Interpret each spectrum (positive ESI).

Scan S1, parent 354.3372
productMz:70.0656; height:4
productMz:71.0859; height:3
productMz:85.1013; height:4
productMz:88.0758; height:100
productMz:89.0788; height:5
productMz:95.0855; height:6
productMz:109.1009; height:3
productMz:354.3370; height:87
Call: Likely formula C22H43NO2 ([M+H]+, ion C22H44NO2+). Observed at 572 s.
Fragment ions: 70.0656 = C4H8N+; 85.1013 = C6H13+; 88.0758 = C4H10NO+; 95.0855 = C7H11+; 354.3370 = precursor
Chance of each structure for C22H43NO2 [M+H]+: 27% 1-morpholin-4-yloctadecan-1-one, CCCCCCCCCCCCCCCCCC(=O)N1CCOCC1; 73% none of these

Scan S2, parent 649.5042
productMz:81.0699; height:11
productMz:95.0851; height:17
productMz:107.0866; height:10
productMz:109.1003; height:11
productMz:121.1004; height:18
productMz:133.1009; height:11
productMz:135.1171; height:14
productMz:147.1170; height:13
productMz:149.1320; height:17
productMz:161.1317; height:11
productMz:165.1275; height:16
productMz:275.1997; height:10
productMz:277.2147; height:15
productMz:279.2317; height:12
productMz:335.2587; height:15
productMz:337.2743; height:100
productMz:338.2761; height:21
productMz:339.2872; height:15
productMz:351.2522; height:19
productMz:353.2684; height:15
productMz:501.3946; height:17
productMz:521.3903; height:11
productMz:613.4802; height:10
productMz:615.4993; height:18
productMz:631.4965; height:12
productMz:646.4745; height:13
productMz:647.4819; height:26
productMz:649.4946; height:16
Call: Ion formula probably C39H69O7+. Observed at 592 s.
Fragment ions: 81.0699 = C6H9+; 95.0851 = C7H11+; 109.1003 = C8H13+; 121.1004 = C9H13+; 133.1009 = C10H13+; 135.1171 = C10H15+; 147.1170 = C11H15+; 149.1320 = C11H17+; 161.1317 = C12H17+; 165.1275 = C11H17O+; 275.1997 = C18H27O2+; 277.2147 = C18H29O2+; 279.2317 = C18H31O2+; 335.2587 = C21H35O3+; 337.2743 = C21H37O3+; 351.2522 = C21H35O4+; 353.2684 = C21H37O4+; 501.3946 = C32H53O4+; 613.4802 = C39H65O5+ (loss of 2 H2O)

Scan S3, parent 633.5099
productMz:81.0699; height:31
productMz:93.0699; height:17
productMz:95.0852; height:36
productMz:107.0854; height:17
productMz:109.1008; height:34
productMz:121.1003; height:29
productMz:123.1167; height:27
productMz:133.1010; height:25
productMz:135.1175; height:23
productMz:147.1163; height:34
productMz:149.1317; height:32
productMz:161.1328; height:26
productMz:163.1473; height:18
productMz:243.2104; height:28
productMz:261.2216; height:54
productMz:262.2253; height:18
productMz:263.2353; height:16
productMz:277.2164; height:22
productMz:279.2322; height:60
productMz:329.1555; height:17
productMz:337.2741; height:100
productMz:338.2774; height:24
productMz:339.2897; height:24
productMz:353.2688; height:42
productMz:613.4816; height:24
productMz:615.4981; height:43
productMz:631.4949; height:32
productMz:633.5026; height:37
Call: Ion formula C39H69O6+; adduct and structure open. Observed at 595 s.
Fragment ions: 81.0699 = C6H9+; 93.0699 = C7H9+; 95.0852 = C7H11+; 107.0854 = C8H11+; 109.1008 = C8H13+; 121.1003 = C9H13+; 123.1167 = C9H15+; 133.1010 = C10H13+; 135.1175 = C10H15+; 147.1163 = C11H15+; 149.1317 = C11H17+; 161.1328 = C12H17+; 163.1473 = C12H19+; 243.2104 = C18H27+; 261.2216 = C18H29O+; 277.2164 = C18H29O2+; 279.2322 = C18H31O2+; 337.2741 = C21H37O3+; 339.2897 = C21H39O3+; 353.2688 = C21H37O4+; 615.4981 = C39H67O5+ (loss of H2O); 633.5026 = precursor

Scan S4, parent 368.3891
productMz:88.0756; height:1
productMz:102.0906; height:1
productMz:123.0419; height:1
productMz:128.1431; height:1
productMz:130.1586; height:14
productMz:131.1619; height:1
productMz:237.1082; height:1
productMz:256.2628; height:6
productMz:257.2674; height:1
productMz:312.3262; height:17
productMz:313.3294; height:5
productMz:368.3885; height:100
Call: Likely formula C24H49NO ([M+H]+, ion C24H50NO+). Observed at 632 s.
Fragment ions: 130.1586 = C8H20N+; 256.2628 = C16H34NO+; 312.3262 = C20H42NO+ (loss of C4H8); 368.3885 = precursor
Chance of each structure for C24H49NO [M+H]+: 29% N,N-dibutylhexadecanamide, CCCCCCCCCCCCCCCC(=O)N(CCCC)CCCC; 10% CCCCCCCCCCCCCCCC(=O)N(CC(C)C)CC(C)C (in silico); 61% none of these

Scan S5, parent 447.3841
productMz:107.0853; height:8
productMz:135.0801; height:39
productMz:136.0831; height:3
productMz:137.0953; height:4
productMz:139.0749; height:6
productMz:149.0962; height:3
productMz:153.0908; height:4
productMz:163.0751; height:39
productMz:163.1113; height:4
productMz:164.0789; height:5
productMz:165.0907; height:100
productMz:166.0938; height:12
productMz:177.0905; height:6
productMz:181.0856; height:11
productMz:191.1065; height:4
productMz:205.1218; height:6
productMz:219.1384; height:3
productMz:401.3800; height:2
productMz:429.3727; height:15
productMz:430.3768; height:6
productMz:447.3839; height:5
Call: Ion formula C29H51O3+; adduct and structure open. Observed at 648 s.
Fragment ions: 107.0853 = C8H11+; 135.0801 = C9H11O+; 139.0749 = C8H11O2+; 163.0751 = C10H11O2+; 165.0907 = C10H13O2+; 177.0905 = C11H13O2+; 181.0856 = C10H13O3+; 191.1065 = C12H15O2+; 205.1218 = C13H17O2+; 429.3727 = C29H49O2+ (loss of H2O); 447.3839 = precursor

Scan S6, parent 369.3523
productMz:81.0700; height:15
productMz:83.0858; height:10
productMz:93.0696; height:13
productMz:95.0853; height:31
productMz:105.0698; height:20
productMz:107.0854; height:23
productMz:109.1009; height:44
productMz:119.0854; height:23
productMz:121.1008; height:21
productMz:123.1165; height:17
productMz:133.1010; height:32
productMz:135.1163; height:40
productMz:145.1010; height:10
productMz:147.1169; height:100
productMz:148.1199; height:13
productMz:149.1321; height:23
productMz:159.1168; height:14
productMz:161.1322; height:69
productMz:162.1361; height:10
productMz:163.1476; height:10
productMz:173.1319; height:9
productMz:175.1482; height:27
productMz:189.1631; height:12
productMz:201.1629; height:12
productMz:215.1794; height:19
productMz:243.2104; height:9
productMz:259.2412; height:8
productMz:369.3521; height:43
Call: Ion formula C27H45+; adduct and structure open. Observed at 653 s.
Fragment ions: 81.0700 = C6H9+; 83.0858 = C6H11+; 93.0696 = C7H9+; 95.0853 = C7H11+; 105.0698 = C8H9+; 107.0854 = C8H11+; 109.1009 = C8H13+; 119.0854 = C9H11+; 121.1008 = C9H13+; 123.1165 = C9H15+; 133.1010 = C10H13+; 135.1163 = C10H15+; 145.1010 = C11H13+; 147.1169 = C11H15+; 149.1321 = C11H17+; 159.1168 = C12H15+; 161.1322 = C12H17+; 163.1476 = C12H19+; 173.1319 = C13H17+; 175.1482 = C13H19+; 189.1631 = C14H21+; 201.1629 = C15H21+; 215.1794 = C16H23+; 243.2104 = C18H27+; 259.2412 = C19H31+; 369.3521 = precursor

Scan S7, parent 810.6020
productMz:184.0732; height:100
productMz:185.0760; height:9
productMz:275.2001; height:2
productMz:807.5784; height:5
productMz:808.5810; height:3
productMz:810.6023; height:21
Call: PC 38:4, C46H84NO8P, [M+H]+; phosphatidylcholine by its class-specific fragments. Observed at 654 s.
Fragment ions: 184.0732 = C5H15NO4P+; 810.6023 = precursor

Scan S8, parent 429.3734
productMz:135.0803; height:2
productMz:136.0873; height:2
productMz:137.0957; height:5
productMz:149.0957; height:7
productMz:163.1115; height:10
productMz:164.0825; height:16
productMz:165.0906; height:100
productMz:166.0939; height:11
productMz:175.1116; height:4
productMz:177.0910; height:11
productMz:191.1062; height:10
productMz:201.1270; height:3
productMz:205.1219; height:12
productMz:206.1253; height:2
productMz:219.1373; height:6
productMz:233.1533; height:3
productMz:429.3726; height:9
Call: Ion formula C29H49O2+; adduct and structure open. Observed at 658 s.
Fragment ions: 137.0957 = C9H13O+; 149.0957 = C10H13O+; 163.1115 = C11H15O+; 164.0825 = C10H12O2+•; 165.0906 = C10H13O2+; 177.0910 = C11H13O2+; 191.1062 = C12H15O2+; 205.1219 = C13H17O2+; 219.1373 = C14H19O2+; 429.3726 = precursor

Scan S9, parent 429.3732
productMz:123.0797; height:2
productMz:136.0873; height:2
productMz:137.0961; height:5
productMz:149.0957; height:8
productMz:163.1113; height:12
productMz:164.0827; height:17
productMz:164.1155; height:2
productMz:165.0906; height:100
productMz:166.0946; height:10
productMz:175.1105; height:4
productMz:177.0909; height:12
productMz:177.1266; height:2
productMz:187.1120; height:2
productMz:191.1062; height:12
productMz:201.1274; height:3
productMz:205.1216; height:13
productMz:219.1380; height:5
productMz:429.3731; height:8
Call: Likely formula C29H48O2 ([M+H]+, ion C29H49O2+). Observed at 660 s.
Fragment ions: 137.0961 = C9H13O+; 149.0957 = C10H13O+; 163.1113 = C11H15O+; 164.0827 = C10H12O2+•; 165.0906 = C10H13O2+; 177.0909 = C11H13O2+; 191.1062 = C12H15O2+; 205.1216 = C13H17O2+; 219.1380 = C14H19O2+; 429.3731 = precursor
Chance of each structure for C29H48O2 [M+H]+: 30% C=C(C)CCCC(C)CCCC(C)CCCC1(C)CCc2c(C)c(O)c(C)c(C)c2O1; 3% C=C(C)C(CCC(C)CCCC(C)C)CCC1(C)CCc2c(C)c(O)c(C)c(C)c2O1; 67% none of these

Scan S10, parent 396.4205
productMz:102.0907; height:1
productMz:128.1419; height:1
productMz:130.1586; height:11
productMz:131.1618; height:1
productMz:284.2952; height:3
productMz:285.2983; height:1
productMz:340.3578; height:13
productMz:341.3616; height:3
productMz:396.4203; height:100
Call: Likely formula C26H53NO ([M+H]+, ion C26H54NO+). Observed at 663 s.
Fragment ions: 102.0907 = C5H12NO+; 130.1586 = C8H20N+; 284.2952 = C18H38NO+; 340.3578 = C22H46NO+ (loss of C4H8); 396.4203 = precursor
Chance of each structure for C26H53NO [M+H]+: 24% N,N-dibutyloctadecanamide, CCCCCCCCCCCCCCCCCC(=O)N(CCCC)CCCC; 21% N,N-bis(2-methylpropyl)octadecanamide, CCCCCCCCCCCCCCCCCC(=O)N(CC(C)C)CC(C)C; 4% N,N-di(butan-2-yl)octadecanamide, CCCCCCCCCCCCCCCCCC(=O)N(C(C)CC)C(C)CC; 51% none of these

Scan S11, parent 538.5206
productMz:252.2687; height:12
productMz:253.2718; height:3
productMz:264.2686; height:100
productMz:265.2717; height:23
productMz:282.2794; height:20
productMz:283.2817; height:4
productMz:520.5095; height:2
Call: Head-group and chain ions give ceramide: Cer 18:1;O2/16:0, C34H67NO3, [M+H]+. Observed at 673 s.
Fragment ions: 252.2687 = C17H34N+; 264.2686 = C18H34N+; 282.2794 = C18H36NO+

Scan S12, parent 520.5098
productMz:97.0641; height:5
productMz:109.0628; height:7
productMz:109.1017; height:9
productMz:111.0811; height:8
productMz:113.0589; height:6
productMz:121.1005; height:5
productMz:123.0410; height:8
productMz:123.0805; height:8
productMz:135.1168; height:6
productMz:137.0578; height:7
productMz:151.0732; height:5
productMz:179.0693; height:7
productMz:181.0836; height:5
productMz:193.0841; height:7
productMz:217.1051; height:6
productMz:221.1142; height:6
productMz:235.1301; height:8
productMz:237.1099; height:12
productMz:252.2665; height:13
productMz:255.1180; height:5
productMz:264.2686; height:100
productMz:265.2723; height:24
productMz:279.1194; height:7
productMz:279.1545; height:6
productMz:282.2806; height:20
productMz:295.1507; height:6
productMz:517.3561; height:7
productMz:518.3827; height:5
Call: Fragments are those of a ceramide. Mass fits Cer 18:1;O2/16:0, C34H67NO3, as [M+H-H2O]+. Double-bond positions are not determined. Observed at 675 s.
Fragment ions: 97.0641 = C6H9O+; 109.1017 = C8H13+; 111.0811 = C7H11O+; 113.0589 = C6H9O2+; 121.1005 = C9H13+; 123.0805 = C8H11O+; 135.1168 = C10H15+; 264.2686 = C18H34N+

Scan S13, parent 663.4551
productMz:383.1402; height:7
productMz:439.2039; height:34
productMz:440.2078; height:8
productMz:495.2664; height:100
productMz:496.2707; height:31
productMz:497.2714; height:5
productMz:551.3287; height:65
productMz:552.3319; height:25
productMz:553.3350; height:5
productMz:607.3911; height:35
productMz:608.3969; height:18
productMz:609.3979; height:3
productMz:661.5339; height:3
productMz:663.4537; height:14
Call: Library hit: Tris(2,4-di-tert-butylphenyl)phosphate; C42H63O4P; [M+H]+; CC(C)(C)c1ccc(OP(=O)(Oc2ccc(C(C)(C)C)cc2C(C)(C)C)Oc2ccc(C(C)(C)C)cc2C(C)(C)C)c(C(C)(C)C)c1. Observed at 689 s.
Fragment ions: 383.1402 = C22H24O4P+; 439.2039 = C26H32O4P+; 495.2664 = C30H40O4P+; 551.3287 = C34H48O4P+; 607.3911 = C38H56O4P+ (loss of C4H8); 608.3969 = C38H57O4P+•; 663.4537 = precursor

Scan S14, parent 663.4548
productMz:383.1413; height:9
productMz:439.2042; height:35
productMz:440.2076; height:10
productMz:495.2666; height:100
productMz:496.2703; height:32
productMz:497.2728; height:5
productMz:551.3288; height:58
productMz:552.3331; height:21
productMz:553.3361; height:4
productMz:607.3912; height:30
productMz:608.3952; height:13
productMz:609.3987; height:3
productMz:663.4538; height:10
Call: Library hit: Tris(2,4-di-tert-butylphenyl)phosphate; C42H63O4P; [M+H]+; c1cc(OP(=O)(Oc2ccc(C(C)(C)C)cc2C(C)(C)C)Oc2ccc(C(C)(C)C)cc2C(C)(C)C)c(C(C)(C)C)cc1C(C)(C)C. Observed at 694 s.
Fragment ions: 383.1413 = C22H24O4P+; 495.2666 = C30H40O4P+; 551.3288 = C34H48O4P+; 607.3912 = C38H56O4P+ (loss of C4H8); 663.4538 = precursor

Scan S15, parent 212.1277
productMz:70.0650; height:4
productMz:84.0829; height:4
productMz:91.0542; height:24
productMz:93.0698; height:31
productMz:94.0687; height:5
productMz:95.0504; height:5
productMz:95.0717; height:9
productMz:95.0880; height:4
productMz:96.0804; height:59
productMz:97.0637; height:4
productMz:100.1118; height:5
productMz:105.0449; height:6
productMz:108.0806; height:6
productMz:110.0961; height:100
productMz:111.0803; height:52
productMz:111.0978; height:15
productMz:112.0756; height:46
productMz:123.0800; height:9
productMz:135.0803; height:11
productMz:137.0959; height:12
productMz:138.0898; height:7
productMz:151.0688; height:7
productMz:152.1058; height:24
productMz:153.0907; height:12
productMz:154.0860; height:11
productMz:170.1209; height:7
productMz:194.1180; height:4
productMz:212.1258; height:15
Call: Ion formula C11H18NO3+; adduct and structure open. Observed at 788 s.
Fragment ions: 70.0650 = C4H8N+; 91.0542 = C7H7+; 93.0698 = C7H9+; 96.0804 = C6H10N+; 97.0637 = C6H9O+; 100.1118 = C6H14N+; 108.0806 = C7H10N+; 110.0961 = C7H12N+; 111.0803 = C7H11O+; 112.0756 = C6H10NO+; 123.0800 = C8H11O+ (loss of C3H7NO2); 135.0803 = C9H11O+ (loss of C2H7NO2); 137.0959 = C9H13O+ (loss of C2H5NO2); 152.1058 = C9H14NO+ (loss of C2H4O2); 153.0907 = C9H13O2+ (loss of C2H5NO); 154.0860 = C8H12NO2+ (loss of C3H6O); 194.1180 = C11H16NO2+ (loss of H2O); 212.1258 = precursor

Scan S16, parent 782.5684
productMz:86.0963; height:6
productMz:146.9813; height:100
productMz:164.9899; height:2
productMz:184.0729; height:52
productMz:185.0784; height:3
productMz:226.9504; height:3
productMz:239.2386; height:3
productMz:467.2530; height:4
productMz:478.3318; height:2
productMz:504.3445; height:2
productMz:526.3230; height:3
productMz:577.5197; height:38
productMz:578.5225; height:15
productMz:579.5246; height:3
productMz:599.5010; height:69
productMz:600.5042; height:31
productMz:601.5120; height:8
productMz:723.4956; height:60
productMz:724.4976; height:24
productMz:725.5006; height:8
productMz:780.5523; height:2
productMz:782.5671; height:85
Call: Likely formula C42H82NO8P ([M+Na]+, ion C42H82NNaO8P+). Observed at 791 s.
Fragment ions: 86.0963 = C5H12N+; 146.9813 = C2H5NaO4P+; 577.5197 = C37H69O4+; 782.5671 = precursor

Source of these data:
Source given for the study: food metagenome
Instrument: maXis
Method: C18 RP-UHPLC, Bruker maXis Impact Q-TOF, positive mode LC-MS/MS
Material: food and beverage
Extract: ethanol
Study: Global Foodomics dataset 3500
MassIVE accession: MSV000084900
